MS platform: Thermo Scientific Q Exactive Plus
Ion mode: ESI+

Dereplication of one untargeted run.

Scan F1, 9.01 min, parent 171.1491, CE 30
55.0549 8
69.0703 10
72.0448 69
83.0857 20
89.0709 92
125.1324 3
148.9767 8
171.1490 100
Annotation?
Likely formula C9H18N2O ([M+H]+, ion C9H19N2O+).
Candidates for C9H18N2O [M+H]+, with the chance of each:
- 3-Cyclohexyl-1,1-dimethylurea, CN(C)C(=O)NC1CCCCC1 0.28
- something else 0.72
Fragment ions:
- 55.0549: C4H7+
- 69.0703: C5H9+
- 72.0448: C3H6NO+ (C6H13N lost)
- 83.0857: C6H11+ (C3H8N2O lost)
- 89.0709: C3H9N2O+ (C6H10 lost)
- 171.1490: precursor

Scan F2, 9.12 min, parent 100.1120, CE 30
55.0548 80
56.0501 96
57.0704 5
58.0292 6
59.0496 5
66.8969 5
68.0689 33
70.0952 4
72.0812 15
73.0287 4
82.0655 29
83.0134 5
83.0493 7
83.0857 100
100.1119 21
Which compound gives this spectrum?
Likely formula C6H13N ([M+H]+, ion C6H14N+).
Candidates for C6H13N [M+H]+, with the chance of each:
- Cyclohexylamine, NC1CCCCC1 0.44
- something else 0.56
Fragment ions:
- 55.0548: C4H7+ (C2H7N lost)
- 56.0501: C3H6N+ (C3H8 lost)
- 57.0704: C4H9+ (C2H5N lost)
- 72.0812: C4H10N+ (C2H4 lost)
- 83.0857: C6H11+ (NH3 lost)
- 100.1119: precursor

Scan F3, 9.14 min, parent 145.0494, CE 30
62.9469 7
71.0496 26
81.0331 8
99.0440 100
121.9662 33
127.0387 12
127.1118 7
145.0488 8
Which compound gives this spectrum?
The ion is C6H9O4+.
Fragment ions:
- 71.0496: C4H7O+ (C2H2O3 lost)
- 81.0331: C5H5O+ (CH2O2 + H2O lost)
- 99.0440: C5H7O2+ (CH2O2 lost)
- 127.0387: C6H7O3+ (H2O lost)
- 145.0488: precursor

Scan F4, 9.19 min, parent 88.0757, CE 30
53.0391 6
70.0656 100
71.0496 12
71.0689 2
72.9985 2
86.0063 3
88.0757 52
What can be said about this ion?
Likely formula C4H9NO ([M+H]+, ion C4H10NO+).
Candidates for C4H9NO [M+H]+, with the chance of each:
- 3-iminobutan-2-ol, CC(=N)C(C)O 0.13
- 4-iminobutan-2-ol, CC(O)CC=N 0.08
- 4-iminobutan-1-ol, N=CCCCO 0.05
- something else 0.74
Fragment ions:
- 53.0391: C4H5+ (H2O + NH3 lost)
- 70.0656: C4H8N+ (H2O lost)
- 71.0496: C4H7O+ (NH3 lost)
- 88.0757: precursor

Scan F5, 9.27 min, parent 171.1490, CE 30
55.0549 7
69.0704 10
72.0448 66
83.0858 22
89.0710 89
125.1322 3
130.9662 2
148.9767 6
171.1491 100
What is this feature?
Likely formula C9H18N2O ([M+H]+, ion C9H19N2O+).
Candidates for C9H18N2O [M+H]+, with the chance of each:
- 3-Cyclohexyl-1,1-dimethylurea, CN(C)C(=O)NC1CCCCC1 0.28
- something else 0.72
Fragment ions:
- 55.0549: C4H7+
- 69.0704: C5H9+
- 72.0448: C3H6NO+ (C6H13N lost)
- 83.0858: C6H11+ (C3H8N2O lost)
- 89.0710: C3H9N2O+ (C6H10 lost)
- 171.1491: precursor

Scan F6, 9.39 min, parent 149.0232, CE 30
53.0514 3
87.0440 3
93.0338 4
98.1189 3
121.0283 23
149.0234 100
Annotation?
The ion is C8H5O3+.
Fragment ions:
- 93.0338: C6H5O+ (C2O2 lost)
- 121.0283: C7H5O2+ (CO lost)
- 149.0234: precursor

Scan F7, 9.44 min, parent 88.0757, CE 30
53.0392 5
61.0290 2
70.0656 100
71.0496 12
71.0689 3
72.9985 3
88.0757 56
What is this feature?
Likely formula C4H9NO ([M+H]+, ion C4H10NO+).
Candidates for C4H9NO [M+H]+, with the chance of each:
- 3-iminobutan-2-ol, CC(=N)C(C)O 0.13
- 4-iminobutan-2-ol, CC(O)CC=N 0.08
- 4-iminobutan-1-ol, N=CCCCO 0.05
- something else 0.74
Fragment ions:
- 53.0392: C4H5+ (H2O + NH3 lost)
- 70.0656: C4H8N+ (H2O lost)
- 71.0496: C4H7O+ (NH3 lost)
- 88.0757: precursor

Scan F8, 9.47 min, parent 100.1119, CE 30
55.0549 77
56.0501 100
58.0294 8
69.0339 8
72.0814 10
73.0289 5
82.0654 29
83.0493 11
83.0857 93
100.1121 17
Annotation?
The ion is C6H14N+. Likely class: Organonitrogen compounds. Possibly formed in the source.
Fragment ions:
- 55.0549: C4H7+ (C2H7N lost)
- 56.0501: C3H6N+ (C3H8 lost)
- 72.0814: C4H10N+ (C2H4 lost)
- 83.0857: C6H11+ (NH3 lost)
- 100.1121: precursor

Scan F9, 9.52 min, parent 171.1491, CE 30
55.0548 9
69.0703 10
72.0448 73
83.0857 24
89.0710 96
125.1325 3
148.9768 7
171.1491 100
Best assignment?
Likely formula C9H18N2O ([M+H]+, ion C9H19N2O+).
Candidates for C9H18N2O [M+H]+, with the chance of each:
- 3-Cyclohexyl-1,1-dimethylurea, CN(C)C(=O)NC1CCCCC1 0.28
- something else 0.72
Fragment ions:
- 55.0548: C4H7+
- 69.0703: C5H9+
- 72.0448: C3H6NO+ (C6H13N lost)
- 83.0857: C6H11+ (C3H8N2O lost)
- 89.0710: C3H9N2O+ (C6H10 lost)
- 171.1491: precursor

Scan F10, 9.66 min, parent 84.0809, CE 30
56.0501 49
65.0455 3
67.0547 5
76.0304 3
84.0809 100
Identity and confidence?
The ion is C5H10N+.
Candidates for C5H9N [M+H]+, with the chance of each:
- Pentanenitrile, CCCCC#N 0.33
- 2-ethylidenecyclopropan-1-amine, CC=C1CC1N 0.07
- 1,2,3,6-Tetrahydropyridine, C1=CCNCC1 0.04
- 2-Methylbutyronitrile, CCC(C)C#N 0.03
- something else 0.53
Fragment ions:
- 56.0501: C3H6N+ (C2H4 lost)
- 67.0547: C5H7+ (NH3 lost)
- 84.0809: precursor

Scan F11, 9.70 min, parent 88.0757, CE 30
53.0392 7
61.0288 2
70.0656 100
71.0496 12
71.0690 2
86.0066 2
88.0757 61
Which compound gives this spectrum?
Likely formula C4H9NO ([M+H]+, ion C4H10NO+).
Candidates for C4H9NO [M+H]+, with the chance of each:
- 3-iminobutan-2-ol, CC(=N)C(C)O 0.13
- 4-iminobutan-2-ol, CC(O)CC=N 0.08
- 4-iminobutan-1-ol, N=CCCCO 0.05
- something else 0.74
Fragment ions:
- 53.0392: C4H5+ (H2O + NH3 lost)
- 70.0656: C4H8N+ (H2O lost)
- 71.0496: C4H7O+ (NH3 lost)
- 88.0757: precursor

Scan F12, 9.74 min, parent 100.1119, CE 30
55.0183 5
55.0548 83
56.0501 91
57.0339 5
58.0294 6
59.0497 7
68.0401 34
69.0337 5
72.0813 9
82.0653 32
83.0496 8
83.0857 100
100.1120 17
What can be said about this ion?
The ion is C6H14N+. Possibly formed in the source.
Fragment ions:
- 55.0548: C4H7+ (C2H7N lost)
- 56.0501: C3H6N+ (C3H8 lost)
- 72.0813: C4H10N+ (C2H4 lost)
- 83.0857: C6H11+ (NH3 lost)
- 100.1120: precursor

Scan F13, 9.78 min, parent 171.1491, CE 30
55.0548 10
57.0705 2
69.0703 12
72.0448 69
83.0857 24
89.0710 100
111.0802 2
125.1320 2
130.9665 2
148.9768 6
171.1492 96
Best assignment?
Likely formula C9H18N2O ([M+H]+, ion C9H19N2O+).
Candidates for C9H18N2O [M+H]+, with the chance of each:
- 3-Cyclohexyl-1,1-dimethylurea, CN(C)C(=O)NC1CCCCC1 0.28
- something else 0.72
Fragment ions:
- 55.0548: C4H7+
- 69.0703: C5H9+
- 72.0448: C3H6NO+ (C6H13N lost)
- 83.0857: C6H11+ (C3H8N2O lost)
- 89.0710: C3H9N2O+ (C6H10 lost)
- 171.1492: precursor

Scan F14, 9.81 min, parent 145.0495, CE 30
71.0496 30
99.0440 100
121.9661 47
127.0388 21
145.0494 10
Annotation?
The ion is C6H9O4+.
Fragment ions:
- 71.0496: C4H7O+ (C2H2O3 lost)
- 99.0440: C5H7O2+ (CH2O2 lost)
- 127.0388: C6H7O3+ (H2O lost)
- 145.0494: precursor

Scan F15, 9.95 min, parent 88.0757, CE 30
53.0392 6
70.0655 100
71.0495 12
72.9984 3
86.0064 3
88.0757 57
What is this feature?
Likely formula C4H9NO ([M+H]+, ion C4H10NO+).
Candidates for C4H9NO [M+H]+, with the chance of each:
- 3-iminobutan-2-ol, CC(=N)C(C)O 0.13
- 4-iminobutan-2-ol, CC(O)CC=N 0.08
- 4-iminobutan-1-ol, N=CCCCO 0.05
- something else 0.74
Fragment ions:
- 53.0392: C4H5+ (H2O + NH3 lost)
- 70.0655: C4H8N+ (H2O lost)
- 71.0495: C4H7O+ (NH3 lost)
- 88.0757: precursor

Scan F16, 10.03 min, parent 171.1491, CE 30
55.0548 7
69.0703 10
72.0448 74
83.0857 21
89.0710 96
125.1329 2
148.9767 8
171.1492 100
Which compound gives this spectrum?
Likely formula C9H18N2O ([M+H]+, ion C9H19N2O+).
Candidates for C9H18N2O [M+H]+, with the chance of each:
- 3-Cyclohexyl-1,1-dimethylurea, CN(C)C(=O)NC1CCCCC1 0.28
- something else 0.72
Fragment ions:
- 55.0548: C4H7+
- 69.0703: C5H9+
- 72.0448: C3H6NO+ (C6H13N lost)
- 83.0857: C6H11+ (C3H8N2O lost)
- 89.0710: C3H9N2O+ (C6H10 lost)
- 171.1492: precursor

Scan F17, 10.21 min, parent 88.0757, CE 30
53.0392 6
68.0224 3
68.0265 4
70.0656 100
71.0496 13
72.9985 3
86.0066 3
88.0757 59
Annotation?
Likely formula C4H9NO ([M+H]+, ion C4H10NO+).
Candidates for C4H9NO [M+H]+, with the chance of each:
- 3-iminobutan-2-ol, CC(=N)C(C)O 0.13
- 4-iminobutan-2-ol, CC(O)CC=N 0.08
- 4-iminobutan-1-ol, N=CCCCO 0.05
- something else 0.74
Fragment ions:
- 53.0392: C4H5+ (H2O + NH3 lost)
- 70.0656: C4H8N+ (H2O lost)
- 71.0496: C4H7O+ (NH3 lost)
- 88.0757: precursor

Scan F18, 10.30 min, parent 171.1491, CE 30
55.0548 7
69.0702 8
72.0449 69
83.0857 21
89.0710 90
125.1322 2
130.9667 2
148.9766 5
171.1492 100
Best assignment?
Likely formula C9H18N2O ([M+H]+, ion C9H19N2O+).
Candidates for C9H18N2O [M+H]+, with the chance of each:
- 3-Cyclohexyl-1,1-dimethylurea, CN(C)C(=O)NC1CCCCC1 0.28
- something else 0.72
Fragment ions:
- 55.0548: C4H7+
- 69.0702: C5H9+
- 72.0449: C3H6NO+ (C6H13N lost)
- 83.0857: C6H11+ (C3H8N2O lost)
- 89.0710: C3H9N2O+ (C6H10 lost)
- 171.1492: precursor

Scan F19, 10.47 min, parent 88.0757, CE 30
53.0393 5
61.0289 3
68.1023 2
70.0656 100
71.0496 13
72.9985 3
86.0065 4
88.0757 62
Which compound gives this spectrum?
Likely formula C4H9NO ([M+H]+, ion C4H10NO+).
Candidates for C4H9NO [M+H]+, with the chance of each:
- 3-iminobutan-2-ol, CC(=N)C(C)O 0.13
- 4-iminobutan-2-ol, CC(O)CC=N 0.08
- 4-iminobutan-1-ol, N=CCCCO 0.05
- something else 0.74
Fragment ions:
- 53.0393: C4H5+ (H2O + NH3 lost)
- 70.0656: C4H8N+ (H2O lost)
- 71.0496: C4H7O+ (NH3 lost)
- 88.0757: precursor

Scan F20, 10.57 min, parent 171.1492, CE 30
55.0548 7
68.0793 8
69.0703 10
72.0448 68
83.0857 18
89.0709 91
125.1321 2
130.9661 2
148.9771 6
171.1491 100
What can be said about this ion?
Likely formula C9H18N2O ([M+H]+, ion C9H19N2O+).
Candidates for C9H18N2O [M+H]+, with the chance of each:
- 3-Cyclohexyl-1,1-dimethylurea, CN(C)C(=O)NC1CCCCC1 0.28
- something else 0.72
Fragment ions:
- 55.0548: C4H7+
- 69.0703: C5H9+
- 72.0448: C3H6NO+ (C6H13N lost)
- 83.0857: C6H11+ (C3H8N2O lost)
- 89.0709: C3H9N2O+ (C6H10 lost)
- 171.1491: precursor

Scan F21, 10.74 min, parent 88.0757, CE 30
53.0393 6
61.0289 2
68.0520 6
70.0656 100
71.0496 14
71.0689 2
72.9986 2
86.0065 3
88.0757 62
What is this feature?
Likely formula C4H9NO ([M+H]+, ion C4H10NO+).
Candidates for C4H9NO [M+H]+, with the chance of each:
- 3-iminobutan-2-ol, CC(=N)C(C)O 0.13
- 4-iminobutan-2-ol, CC(O)CC=N 0.08
- 4-iminobutan-1-ol, N=CCCCO 0.05
- something else 0.74
Fragment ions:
- 53.0393: C4H5+ (H2O + NH3 lost)
- 70.0656: C4H8N+ (H2O lost)
- 71.0496: C4H7O+ (NH3 lost)
- 88.0757: precursor

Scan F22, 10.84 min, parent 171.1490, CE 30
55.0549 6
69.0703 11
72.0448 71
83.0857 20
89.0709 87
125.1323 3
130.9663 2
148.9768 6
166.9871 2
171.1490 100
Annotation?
Likely formula C9H18N2O ([M+H]+, ion C9H19N2O+).
Candidates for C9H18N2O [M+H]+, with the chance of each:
- 3-Cyclohexyl-1,1-dimethylurea, CN(C)C(=O)NC1CCCCC1 0.28
- something else 0.72
Fragment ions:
- 55.0549: C4H7+
- 69.0703: C5H9+
- 72.0448: C3H6NO+ (C6H13N lost)
- 83.0857: C6H11+ (C3H8N2O lost)
- 89.0709: C3H9N2O+ (C6H10 lost)
- 171.1490: precursor
